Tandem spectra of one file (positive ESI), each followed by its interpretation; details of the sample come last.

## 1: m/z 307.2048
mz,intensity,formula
307.205,100,C22H27O+ precursor
289.194,29,C22H25+ (loss of H2O)
133.101,20,C10H13+
169.101,11,C13H13+
263.180,10,C20H23+ (loss of C2H4O)
91.054,9,C7H7+
223.148,9,C17H19+ (loss of C5H8O)
247.148,8,C19H19+ (loss of C3H8O)
197.132,8,C15H17+
105.070,7,C8H9+
Best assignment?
Composition C22H27O+; not identified further. Estimated probability 0.93. Elutes at 4.1 min.

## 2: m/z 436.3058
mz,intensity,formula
131.086,100,C10H11+
93.070,97,C7H9+
149.097,72,C10H13O+
129.070,43,C10H9+
91.054,40,C7H7+
121.101,37,C9H13+
117.070,36,C9H9+
105.070,35,C8H9+
133.102,34,C10H13+
107.049,33,C7H7O+
Identity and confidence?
Ion formula probably C25H42NO5+. Estimated probability 0.73. Elutes at 4.2 min.

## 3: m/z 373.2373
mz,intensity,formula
373.236,100,C23H33O4+ precursor
107.049,38,C7H7O+
91.054,35,C7H7+
85.029,28,C4H5O2+
93.070,27,C7H9+
81.070,26,C6H9+
67.055,25,C5H7+
105.070,25,C8H9+
95.086,24,C7H11+
119.086,24,C9H11+
Identity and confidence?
Composition C23H33O4+; not identified further. Estimated probability 1.00. Elutes at 4.2 min.

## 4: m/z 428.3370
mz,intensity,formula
347.259,100,C22H35O3+ (loss of C2H11NO2)
365.269,64,C22H37O4+ (loss of C2H9NO)
263.200,45,
85.065,30,C5H9O+
135.117,27,C10H15+
57.070,26,C4H9+
165.128,18,C11H17O+
81.070,16,C6H9+
153.127,15,C10H17O+
217.144,13,C11H21O4+
Annotation?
C24H46NO5+; most likely C24H42O5 as [M+NH4]+. No structure assigned. Estimated probability 0.94. Elutes at 4.0 min.

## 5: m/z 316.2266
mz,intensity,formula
106.086,100,
316.227,97,C20H30NO2+ precursor
88.076,37,
275.200,23,C18H27O2+ (loss of C2H3N)
149.060,23,C9H9O2+
57.070,21,C4H9+
81.070,18,C6H9+
71.086,17,C5H11+
119.086,17,C9H11+
70.066,17,
Annotation?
Composition C20H30NO2+; not identified further. Estimated probability 1.00. Elutes at 4.1 min.

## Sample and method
Source given for the study: environmental samples
MS platform: Q Exactive
Preparation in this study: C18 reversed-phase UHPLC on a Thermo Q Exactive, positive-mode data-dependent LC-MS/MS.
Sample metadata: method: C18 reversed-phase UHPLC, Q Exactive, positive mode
Data set: EMP 500 Metabolomics
MassIVE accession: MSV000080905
